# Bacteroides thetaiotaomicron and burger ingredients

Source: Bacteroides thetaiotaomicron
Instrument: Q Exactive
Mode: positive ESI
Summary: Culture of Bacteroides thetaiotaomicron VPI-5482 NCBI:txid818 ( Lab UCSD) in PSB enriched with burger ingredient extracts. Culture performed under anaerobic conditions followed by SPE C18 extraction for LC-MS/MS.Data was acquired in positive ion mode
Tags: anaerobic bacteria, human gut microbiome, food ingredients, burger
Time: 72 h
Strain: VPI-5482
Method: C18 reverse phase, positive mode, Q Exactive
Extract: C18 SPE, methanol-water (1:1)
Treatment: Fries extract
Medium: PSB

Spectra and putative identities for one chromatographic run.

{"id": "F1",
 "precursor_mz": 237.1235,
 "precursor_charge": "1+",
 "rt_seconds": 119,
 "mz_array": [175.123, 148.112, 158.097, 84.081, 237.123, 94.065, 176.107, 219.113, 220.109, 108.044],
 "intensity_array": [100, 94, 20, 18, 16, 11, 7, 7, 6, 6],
 "ion": ["C11H15N2+ loss of CH2O3", "C10H14N+ loss of C2H3NO3", "C11H12N+ loss of CH5NO3", "C5H10N+", "C12H17N2O3+ precursor", "C6H8N+", "C11H14NO+ loss of CH3NO2", "C12H15N2O2+ loss of H2O", "", "C6H6NO+"]}
ID: Composition C12H17N2O3+; not identified further. Confidence 1.00.

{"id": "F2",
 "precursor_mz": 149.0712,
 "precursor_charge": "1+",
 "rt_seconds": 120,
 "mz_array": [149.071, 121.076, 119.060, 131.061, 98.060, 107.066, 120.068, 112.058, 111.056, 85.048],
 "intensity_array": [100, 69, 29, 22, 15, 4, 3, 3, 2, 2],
 "ion": ["C8H9N2O+ precursor", "C7H9N2+ loss of CO", "C7H7N2+ loss of CH2O", "C8H7N2+ loss of H2O", "", "", "", "", "", ""]}
ID: Composition C8H9N2O+; not identified further. Confidence 0.99.

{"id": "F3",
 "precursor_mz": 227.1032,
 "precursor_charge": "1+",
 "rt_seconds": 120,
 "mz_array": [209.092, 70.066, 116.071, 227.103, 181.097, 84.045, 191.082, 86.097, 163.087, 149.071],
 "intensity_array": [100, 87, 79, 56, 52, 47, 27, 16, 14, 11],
 "ion": ["C10H13N2O3+ loss of H2O", "C4H8N+", "C5H10NO2+", "C10H15N2O4+ precursor", "C9H13N2O2+ loss of CH2O2", "C4H6NO+", "", "C5H12N+", "", ""]}
ID: Tentative: PyroGlu-Pro (C10H14N2O4, [M+H]+), O=C1CCC(C(=O)N2CCCC2C(=O)O)N1, or a close isomer. Compound class: Carboxylic acids and derivatives.

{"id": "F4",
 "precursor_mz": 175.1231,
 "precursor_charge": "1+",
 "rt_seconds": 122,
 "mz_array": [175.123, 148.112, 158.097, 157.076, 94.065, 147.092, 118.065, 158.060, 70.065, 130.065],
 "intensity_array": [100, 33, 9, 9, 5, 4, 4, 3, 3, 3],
 "ion": ["C11H15N2+ precursor", "C10H14N+ loss of HCN", "C11H12N+ loss of NH3", "", "C6H8N+ loss of C5H7N", "C9H11N2+ loss of C2H4", "C8H8N+ loss of C3H7N", "", "C4H8N+", "C9H8N+ loss of C2H7N"]}
ID: Composition C11H15N2+; not identified further. May be an in-source fragment. Confidence 0.97.

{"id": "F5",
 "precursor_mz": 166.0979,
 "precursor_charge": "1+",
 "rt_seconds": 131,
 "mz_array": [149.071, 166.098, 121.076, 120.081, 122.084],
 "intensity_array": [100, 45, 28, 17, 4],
 "ion": ["C8H9N2O+ loss of NH3", "C8H12N3O+ precursor", "C7H9N2+ loss of CH3NO", "", ""]}
ID: Likely formula C8H11N3O ([M+H]+, ion C8H12N3O+). Confidence 0.93.

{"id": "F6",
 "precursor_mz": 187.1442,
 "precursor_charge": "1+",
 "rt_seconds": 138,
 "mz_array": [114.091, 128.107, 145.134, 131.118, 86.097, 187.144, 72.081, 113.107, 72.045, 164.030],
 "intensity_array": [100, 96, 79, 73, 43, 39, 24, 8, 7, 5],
 "ion": ["C6H12NO+ loss of C3H7NO", "C7H14NO+ loss of C2H5NO", "C7H17N2O+ loss of C2H2O", "C6H15N2O+ loss of C3H4O", "C5H12N+", "C9H19N2O2+ precursor", "C4H10N+", "C6H13N2+ loss of C3H6O2", "C3H6NO+", ""]}
ID: Likely formula C9H18N2O2 ([M+H]+, ion C9H19N2O2+). Likely class: Carboxylic acids and derivatives. Confidence 0.98.
Chance of each structure for C9H18N2O2 [M+H]+: N-(4-acetamidobutyl)propanamide, CCC(=O)NCCCCNC(C)=O (in silico) (23%); something else (77%)

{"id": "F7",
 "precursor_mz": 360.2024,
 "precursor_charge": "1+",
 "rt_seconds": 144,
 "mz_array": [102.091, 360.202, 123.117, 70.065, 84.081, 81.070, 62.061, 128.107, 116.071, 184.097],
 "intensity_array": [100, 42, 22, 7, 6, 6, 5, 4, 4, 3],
 "ion": ["C5H12NO+", "C17H30NO7+ precursor", "C9H15+", "C4H8N+", "C5H10N+", "C6H9+", "C2H8NO+", "C7H14NO+", "C5H10NO2+", ""]}
ID: Composition C17H30NO7+; not identified further. Confidence 0.97.

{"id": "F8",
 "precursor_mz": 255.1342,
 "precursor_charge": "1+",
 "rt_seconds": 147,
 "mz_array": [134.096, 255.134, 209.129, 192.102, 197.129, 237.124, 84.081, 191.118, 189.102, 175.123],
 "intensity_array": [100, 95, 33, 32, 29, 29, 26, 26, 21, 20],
 "ion": ["C9H12N+", "C12H19N2O4+ precursor", "C11H17N2O2+ loss of CH2O2", "C11H14NO2+ loss of CH5NO2", "C10H17N2O2+ loss of C2H2O2", "C12H17N2O3+ loss of H2O", "C5H10N+", "C11H15N2O+ loss of CH2O2 + H2O", "C11H13N2O+ loss of CH6O3", "C11H15N2+ loss of CH4O4"]}
ID: Likely formula C12H18N2O4 ([M+H]+, ion C12H19N2O4+). Confidence 0.95.
Chance of each structure for C12H18N2O4 [M+H]+: pyrraline, NC(CCCCn1c(C=O)ccc1CO)C(=O)O (9%); NC(CCCCn1cccc1C(=O)CO)C(=O)O (in silico) (5%); something else (86%)

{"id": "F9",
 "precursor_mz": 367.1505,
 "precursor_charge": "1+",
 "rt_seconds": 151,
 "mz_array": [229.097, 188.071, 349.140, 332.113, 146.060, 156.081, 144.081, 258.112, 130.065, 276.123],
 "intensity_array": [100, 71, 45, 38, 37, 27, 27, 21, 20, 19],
 "ion": ["C13H13N2O2+", "C11H10NO2+", "", "C17H18NO6+ loss of H2O + NH3", "C9H8NO+", "C11H10N+", "C10H10N+", "C15H16NO3+", "C9H8N+", "C15H18NO4+ loss of C2H5NO3"]}
ID: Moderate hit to 1-beta-D-Glucopyranosyl-L-tryptophan, NC(Cc1cn(C2OC(CO)C(O)C(O)C2O)c2ccccc12)C(=O)O; C17H22N2O7 as [M+H]+. The formula is firmer than the structure. Class: Nucleoside and nucleotide analogues.

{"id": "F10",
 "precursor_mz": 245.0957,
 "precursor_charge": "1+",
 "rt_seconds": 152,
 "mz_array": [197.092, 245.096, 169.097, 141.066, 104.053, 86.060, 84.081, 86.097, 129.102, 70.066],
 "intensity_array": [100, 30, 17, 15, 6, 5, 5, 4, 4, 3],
 "ion": ["C9H13N2O3+ loss of CH4S", "C10H17N2O3S+ precursor", "C8H13N2O2+ loss of C2H4OS", "C6H9N2O2+", "C4H10NS+", "C4H8NO+", "C5H10N+", "C5H12N+", "C6H13N2O+", ""]}
ID: Likely formula C10H16N2O3S ([M+H]+, ion C10H17N2O3S+). Likely class: Carboxylic acids and derivatives. Confidence 0.98.
Chance of each structure for C10H16N2O3S [M+H]+: CSCCC1NC(=O)C2CC(O)CN2C1=O (43%); CSCCC1N=C(O)C2CCC(O)N2C1=O (in silico) (6%); CSCCC1NC(=O)C2C(O)CCN2C1=O (in silico) (3%); something else (48%)

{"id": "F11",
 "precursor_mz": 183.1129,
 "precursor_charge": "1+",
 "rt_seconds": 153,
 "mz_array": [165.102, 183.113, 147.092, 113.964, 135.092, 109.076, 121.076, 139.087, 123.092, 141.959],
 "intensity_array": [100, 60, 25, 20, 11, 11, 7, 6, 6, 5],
 "ion": ["C9H13N2O+ loss of H2O", "C9H15N2O2+ precursor", "C9H11N2+ loss of 2 H2O", "", "C8H11N2+ loss of CH4O2", "C6H9N2+ loss of C3H6O2", "C7H9N2+ loss of C2H6O2", "C7H11N2O+ loss of C2H4O", "C7H11N2+ loss of C2H4O2", ""]}
ID: Composition C9H15N2O2+; not identified further. Confidence 0.98.

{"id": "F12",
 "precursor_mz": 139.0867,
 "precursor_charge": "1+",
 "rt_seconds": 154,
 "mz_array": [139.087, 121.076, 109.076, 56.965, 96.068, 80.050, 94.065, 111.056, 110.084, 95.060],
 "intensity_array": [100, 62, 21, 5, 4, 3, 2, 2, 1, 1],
 "ion": ["C7H11N2O+ precursor", "C7H9N2+ loss of H2O", "C6H9N2+ loss of CH2O", "", "", "C5H6N+ loss of C2H5NO", "", "", "", ""]}
ID: Composition C7H11N2O+; not identified further. Confidence 1.00.

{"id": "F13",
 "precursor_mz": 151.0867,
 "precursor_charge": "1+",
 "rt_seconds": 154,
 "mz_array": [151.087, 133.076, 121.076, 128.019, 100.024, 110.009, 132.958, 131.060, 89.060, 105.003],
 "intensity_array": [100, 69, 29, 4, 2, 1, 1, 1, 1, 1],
 "ion": ["C8H11N2O+ precursor", "C8H9N2+ loss of H2O", "C7H9N2+ loss of CH2O", "", "", "", "", "", "", ""]}
ID: Composition C8H11N2O+; not identified further. Confidence 0.99.
Chance of each structure: Cc1nccnc1C=CCO as [M+H]+ (in silico) (11%); 2-[5-(2-hydroxyethyl)pyrazin-2-yl]ethanol, OCCc1cnc(CCO)cn1 as [M+H-H2O]+ (7%); 3-(4-methylpyrimidin-2-yl)prop-2-en-1-ol, Cc1ccnc(C=CCO)n1 as [M+H]+ (4%); something else (78%)

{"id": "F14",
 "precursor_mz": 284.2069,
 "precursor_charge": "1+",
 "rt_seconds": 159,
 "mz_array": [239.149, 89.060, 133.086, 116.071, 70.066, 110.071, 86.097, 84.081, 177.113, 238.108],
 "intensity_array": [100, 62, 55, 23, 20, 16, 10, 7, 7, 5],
 "ion": ["C10H23O6+ loss of C2H7N", "C4H9O2+", "C6H13O3+", "", "", "", "", "", "", ""]}
ID: Composition C12H30NO6+; not identified further. Likely class: Organooxygen compounds. Confidence 0.98.

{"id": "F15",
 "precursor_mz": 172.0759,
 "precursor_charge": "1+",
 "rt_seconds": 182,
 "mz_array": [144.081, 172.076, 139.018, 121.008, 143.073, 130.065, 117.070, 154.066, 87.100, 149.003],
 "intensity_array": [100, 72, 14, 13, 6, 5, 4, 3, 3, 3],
 "ion": ["C10H10N+ loss of CO", "C11H10NO+ precursor", "", "", "", "C9H8N+ loss of C2H2O", "", "", "", ""]}
ID: Composition C11H10NO+; not identified further. Confidence 0.99.

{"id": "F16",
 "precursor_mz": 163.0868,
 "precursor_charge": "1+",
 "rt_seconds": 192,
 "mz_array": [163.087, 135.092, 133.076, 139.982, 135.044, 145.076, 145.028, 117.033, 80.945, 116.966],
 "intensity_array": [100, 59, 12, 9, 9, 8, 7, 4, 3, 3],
 "ion": ["C9H11N2O+ precursor", "C8H11N2+ loss of CO", "C8H9N2+ loss of CH2O", "", "", "C9H9N2+ loss of H2O", "", "C8H5O+ loss of CH6N2", "", ""]}
ID: Composition C9H11N2O+; not identified further. Confidence 0.94.

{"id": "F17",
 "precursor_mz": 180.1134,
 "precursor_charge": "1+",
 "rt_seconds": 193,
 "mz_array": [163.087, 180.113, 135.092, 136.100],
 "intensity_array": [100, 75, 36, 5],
 "ion": ["C9H11N2O+ loss of NH3", "C9H14N3O+ precursor", "C8H11N2+ loss of CH3NO", ""]}
ID: Composition C9H14N3O+; not identified further. Confidence 0.99.

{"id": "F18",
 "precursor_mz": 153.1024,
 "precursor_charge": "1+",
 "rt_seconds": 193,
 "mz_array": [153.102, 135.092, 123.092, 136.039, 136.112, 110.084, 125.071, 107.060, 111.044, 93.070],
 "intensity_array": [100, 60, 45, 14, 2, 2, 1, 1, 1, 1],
 "ion": ["C8H13N2O+ precursor", "C8H11N2+ loss of H2O", "C7H11N2+ loss of CH2O", "", "", "", "", "", "", ""]}
ID: Composition C8H13N2O+; not identified further. Confidence 0.97.

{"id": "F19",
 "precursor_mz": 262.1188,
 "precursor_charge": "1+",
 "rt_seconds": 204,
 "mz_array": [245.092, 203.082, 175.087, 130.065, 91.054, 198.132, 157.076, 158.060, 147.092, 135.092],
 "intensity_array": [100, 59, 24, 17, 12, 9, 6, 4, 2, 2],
 "ion": ["C13H13N2O3+ loss of NH3", "C11H11N2O2+ loss of C2H5NO", "C10H11N2O+ loss of C3H5NO2", "C9H8N+", "C7H7+", "", "C10H9N2+", "C10H8NO+", "", ""]}
ID: Composition C13H16N3O3+; not identified further. Confidence 1.00.

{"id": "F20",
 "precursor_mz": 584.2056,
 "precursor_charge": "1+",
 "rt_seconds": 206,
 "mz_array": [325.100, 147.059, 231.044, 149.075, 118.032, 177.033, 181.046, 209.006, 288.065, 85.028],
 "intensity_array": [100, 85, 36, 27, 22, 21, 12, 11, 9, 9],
 "ion": ["", "C5H11N2OS+", "", "C5H13N2OS+", "C4H8NOS+", "", "", "", "", "C4H5O2+"]}
ID: Likely formula C21H37N5O10S2 ([M+H]+, ion C21H38N5O10S2+). Likely class: Carboxylic acids and derivatives. Confidence 0.90.
Chance of each structure for C21H37N5O10S2 [M+H]+: CC(C)(CO)C(O)C(=O)NCCC(=O)NCCSSCC(NC(=O)CCC(N)C(=O)O)C(=O)NCC(=O)O (in silico) (20%); something else (80%)

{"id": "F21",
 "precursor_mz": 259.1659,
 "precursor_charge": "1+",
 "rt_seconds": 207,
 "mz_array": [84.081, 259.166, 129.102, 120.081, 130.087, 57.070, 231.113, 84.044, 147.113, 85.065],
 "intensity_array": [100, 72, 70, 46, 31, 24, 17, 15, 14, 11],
 "ion": ["C5H10N+", "C12H23N2O4+ precursor", "C6H13N2O+", "C8H10N+", "C6H12NO2+", "C4H9+", "", "C4H6NO+", "C6H15N2O2+", "C5H9O+"]}
ID: Likely formula C12H22N2O4 ([M+H]+, ion C12H23N2O4+). Likely class: Carboxylic acids and derivatives. Confidence 0.93.

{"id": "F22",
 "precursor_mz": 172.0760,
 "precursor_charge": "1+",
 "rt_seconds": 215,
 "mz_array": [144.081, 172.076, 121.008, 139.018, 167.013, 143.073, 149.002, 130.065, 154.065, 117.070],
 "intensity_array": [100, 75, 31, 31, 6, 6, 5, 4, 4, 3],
 "ion": ["C10H10N+ loss of CO", "C11H10NO+ precursor", "", "", "", "", "", "C9H8N+ loss of C2H2O", "", ""]}
ID: Composition C11H10NO+; not identified further. Confidence 0.99.

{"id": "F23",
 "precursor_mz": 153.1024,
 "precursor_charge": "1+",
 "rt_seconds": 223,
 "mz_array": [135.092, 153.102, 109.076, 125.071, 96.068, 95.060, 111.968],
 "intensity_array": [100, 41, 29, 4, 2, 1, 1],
 "ion": ["C8H11N2+ loss of H2O", "C8H13N2O+ precursor", "C6H9N2+ loss of C2H4O", "C6H9N2O+ loss of C2H4", "", "", ""]}
ID: Composition C8H13N2O+; not identified further. Confidence 0.95.

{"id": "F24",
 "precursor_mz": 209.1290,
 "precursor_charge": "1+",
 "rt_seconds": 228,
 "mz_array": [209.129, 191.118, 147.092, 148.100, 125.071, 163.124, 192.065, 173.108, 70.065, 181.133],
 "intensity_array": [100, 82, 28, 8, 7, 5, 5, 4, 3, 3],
 "ion": ["C11H17N2O2+ precursor", "C11H15N2O+ loss of H2O", "C9H11N2+ loss of C2H6O2", "", "C6H9N2O+ loss of C5H8O", "C10H15N2+ loss of CH2O2", "", "C11H13N2+ loss of 2 H2O", "C4H8N+", "C10H17N2O+ loss of CO"]}
ID: Composition C11H17N2O2+; not identified further. Confidence 0.97.

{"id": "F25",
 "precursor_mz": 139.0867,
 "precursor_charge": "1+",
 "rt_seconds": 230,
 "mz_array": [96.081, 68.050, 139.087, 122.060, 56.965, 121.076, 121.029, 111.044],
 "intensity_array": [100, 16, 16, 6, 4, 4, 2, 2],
 "ion": ["C6H10N+ loss of HNCO", "C4H6N+ loss of C3H5NO", "C7H11N2O+ precursor", "C7H8NO+ loss of NH3", "", "", "", ""]}
ID: Likely formula C7H10N2O ([M+H]+, ion C7H11N2O+). Confidence 0.94.

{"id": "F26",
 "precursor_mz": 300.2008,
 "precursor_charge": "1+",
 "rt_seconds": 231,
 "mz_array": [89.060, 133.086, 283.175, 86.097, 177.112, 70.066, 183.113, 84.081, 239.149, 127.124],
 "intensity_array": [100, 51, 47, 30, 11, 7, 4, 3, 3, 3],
 "ion": ["C4H9O2+", "C6H13O3+", "C12H27O7+ loss of NH3", "", "", "", "", "", "", ""]}
ID: Composition C12H30NO7+; not identified further. Likely class: Organooxygen compounds. Confidence 1.00.

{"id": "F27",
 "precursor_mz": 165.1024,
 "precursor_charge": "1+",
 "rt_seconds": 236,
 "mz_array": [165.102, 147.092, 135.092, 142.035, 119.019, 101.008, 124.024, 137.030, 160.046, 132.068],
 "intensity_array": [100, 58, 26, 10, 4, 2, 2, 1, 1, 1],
 "ion": ["C9H13N2O+ precursor", "C9H11N2+ loss of H2O", "C8H11N2+ loss of CH2O", "", "", "", "", "", "", ""]}
ID: Composition C9H13N2O+; not identified further. Confidence 0.99.

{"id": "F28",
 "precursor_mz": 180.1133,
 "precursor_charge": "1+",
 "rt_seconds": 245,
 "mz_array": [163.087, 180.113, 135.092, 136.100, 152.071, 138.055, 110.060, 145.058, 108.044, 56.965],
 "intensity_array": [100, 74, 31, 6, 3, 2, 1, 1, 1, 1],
 "ion": ["C9H11N2O+ loss of NH3", "C9H14N3O+ precursor", "C8H11N2+ loss of CH3NO", "", "", "", "", "", "", ""]}
ID: Composition C9H14N3O+; not identified further. Confidence 0.99.

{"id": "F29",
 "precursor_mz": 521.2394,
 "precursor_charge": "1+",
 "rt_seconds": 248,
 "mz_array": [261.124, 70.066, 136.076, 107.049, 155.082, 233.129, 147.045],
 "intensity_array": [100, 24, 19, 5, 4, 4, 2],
 "ion": ["C14H17N2O3+", "C4H8N+", "C8H10NO+", "C7H7O+", "C7H11N2O2+", "", ""]}
ID: Composition C28H33N4O6+; not identified further. Likely class: Carboxylic acids and derivatives. Confidence 1.00.

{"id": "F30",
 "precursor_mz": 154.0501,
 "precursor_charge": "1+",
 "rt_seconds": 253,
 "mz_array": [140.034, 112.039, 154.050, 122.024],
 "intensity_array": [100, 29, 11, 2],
 "ion": ["C6H6NO3+ loss of CH2", "C5H6NO2+ loss of C2H2O", "C7H8NO3+ precursor", ""]}
ID: Likely formula C7H7NO3 ([M+H]+, ion C7H8NO3+). Likely class: Pyridines and derivatives. Confidence 0.99.
Chance of each structure for C7H7NO3 [M+H]+: methyl 3-hydroxypyridine-2-carboxylate, COC(=O)c1ncccc1O (9%); methyl 5-hydroxypyridine-2-carboxylate, COC(=O)c1ccc(O)cn1 (3%); something else (88%)

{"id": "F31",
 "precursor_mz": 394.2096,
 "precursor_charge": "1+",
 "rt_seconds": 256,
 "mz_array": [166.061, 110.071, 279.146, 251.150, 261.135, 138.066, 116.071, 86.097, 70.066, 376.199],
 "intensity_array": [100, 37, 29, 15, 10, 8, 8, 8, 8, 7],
 "ion": ["C7H8N3O2+", "C5H8N3+", "C13H19N4O3+", "C12H19N4O2+", "C13H17N4O2+", "C6H8N3O+", "C5H10NO2+", "C5H12N+", "C4H8N+", "C18H26N5O4+ loss of H2O"]}
ID: Likely formula C18H27N5O5 ([M+H]+, ion C18H28N5O5+). Likely class: Carboxylic acids and derivatives. Confidence 0.99.
Chance of each structure for C18H27N5O5 [M+H]+: CC(C)CC(NC(=O)C(Cc1cnc[nH]1)NC=O)C(=O)N1CCCC1C(=O)O (in silico) (7%); CCC(C)C(NC=O)C(=O)NC(Cc1cnc[nH]1)C(=O)N1CCCC1C(=O)O (in silico) (3%); something else (90%)

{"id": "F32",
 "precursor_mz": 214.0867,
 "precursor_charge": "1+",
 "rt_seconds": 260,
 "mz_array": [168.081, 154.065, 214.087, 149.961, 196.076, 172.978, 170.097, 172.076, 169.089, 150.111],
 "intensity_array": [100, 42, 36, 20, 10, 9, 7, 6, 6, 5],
 "ion": ["C12H10N+ loss of CH2O2", "C11H8N+ loss of C2H4O2", "C13H12NO2+ precursor", "", "C13H10NO+ loss of H2O", "", "C12H12N+ loss of CO2", "C11H10NO+ loss of C2H2O", "", ""]}
ID: Composition C13H12NO2+; not identified further. Confidence 1.00.

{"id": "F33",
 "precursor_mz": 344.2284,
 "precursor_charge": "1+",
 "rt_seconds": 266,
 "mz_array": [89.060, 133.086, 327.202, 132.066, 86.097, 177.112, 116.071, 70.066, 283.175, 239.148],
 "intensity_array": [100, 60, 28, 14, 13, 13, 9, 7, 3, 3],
 "ion": ["C4H9O2+", "C6H13O3+", "C14H31O8+ loss of NH3", "", "", "C8H17O4+", "", "", "", ""]}
ID: C14H30O8, seen as [M+NH4]+; assigned to heptaethylene glycol, OCCOCCOCCOCCOCCOCCOCCO. Likely class: Organooxygen compounds. Confidence 0.94.
Chance of each structure for C14H30O8 [M+NH4]+: heptaethylene glycol, OCCOCCOCCOCCOCCOCCOCCO (94%); something else (6%)

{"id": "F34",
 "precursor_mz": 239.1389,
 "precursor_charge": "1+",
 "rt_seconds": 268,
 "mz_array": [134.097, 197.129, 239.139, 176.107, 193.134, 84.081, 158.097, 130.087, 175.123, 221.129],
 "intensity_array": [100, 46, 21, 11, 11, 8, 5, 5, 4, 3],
 "ion": ["C9H12N+", "C10H17N2O2+ loss of C2H2O", "C12H19N2O3+ precursor", "C11H14NO+ loss of CH5NO2", "C11H17N2O+ loss of CH2O2", "C5H10N+", "C11H12N+ loss of CH7NO3", "C6H12NO2+", "", ""]}
ID: Likely formula C12H18N2O3 ([M+H]+, ion C12H19N2O3+). Likely class: Carboxylic acids and derivatives. Confidence 1.00.
Chance of each structure for C12H18N2O3 [M+H]+: CC(=O)NC(CCCCn1cccc1)C(=O)O (in silico) (13%); CC(=O)c1cccn1CCCCC(N)C(=O)O (in silico) (6%); something else (81%)

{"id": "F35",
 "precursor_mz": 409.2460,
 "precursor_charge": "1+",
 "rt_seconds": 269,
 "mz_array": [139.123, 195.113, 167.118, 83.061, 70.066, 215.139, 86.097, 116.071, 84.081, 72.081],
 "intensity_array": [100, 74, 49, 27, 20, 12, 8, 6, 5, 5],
 "ion": ["C8H15N2+", "C10H15N2O2+", "C9H15N2O+", "C4H7N2+", "C4H8N+", "C10H19N2O3+", "C5H12N+", "C5H10NO2+", "C5H10N+", "C4H10N+"]}
ID: Likely formula C20H32N4O5 ([M+H]+, ion C20H33N4O5+). Likely class: Carboxylic acids and derivatives. Confidence 0.91.

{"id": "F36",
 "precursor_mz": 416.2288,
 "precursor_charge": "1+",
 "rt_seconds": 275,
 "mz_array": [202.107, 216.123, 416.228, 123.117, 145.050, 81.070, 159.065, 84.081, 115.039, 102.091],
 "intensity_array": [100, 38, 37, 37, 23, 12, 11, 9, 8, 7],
 "ion": ["C9H16NO4+", "C10H18NO4+", "C20H34NO8+ precursor", "C9H15+", "C6H9O4+", "C6H9+", "C7H11O4+", "C5H10N+", "C5H7O3+", "C5H12NO+"]}
ID: Likely formula C20H33NO8 ([M+H]+, ion C20H34NO8+). Confidence 0.94.

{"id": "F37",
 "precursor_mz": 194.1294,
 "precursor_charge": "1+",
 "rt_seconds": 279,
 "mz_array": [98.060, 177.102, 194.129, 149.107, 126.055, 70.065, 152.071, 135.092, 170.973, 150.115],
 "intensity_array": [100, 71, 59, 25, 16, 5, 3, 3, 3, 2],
 "ion": ["C5H8NO+ loss of C5H8N2", "C10H13N2O+ loss of NH3", "C10H16N3O+ precursor", "C9H13N2+ loss of CH3NO", "", "C4H8N+", "", "", "", ""]}
ID: Composition C10H16N3O+; not identified further. Confidence 0.93.

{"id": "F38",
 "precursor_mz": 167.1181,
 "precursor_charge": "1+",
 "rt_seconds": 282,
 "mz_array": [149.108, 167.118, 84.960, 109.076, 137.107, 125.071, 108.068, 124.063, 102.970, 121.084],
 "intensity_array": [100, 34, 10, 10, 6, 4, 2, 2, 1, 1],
 "ion": ["C9H13N2+ loss of H2O", "C9H15N2O+ precursor", "", "C6H9N2+ loss of C3H6O", "C8H13N2+ loss of CH2O", "C6H9N2O+ loss of C3H6", "", "", "", ""]}
ID: Likely formula C9H14N2O ([M+H]+, ion C9H15N2O+). Confidence 0.89.
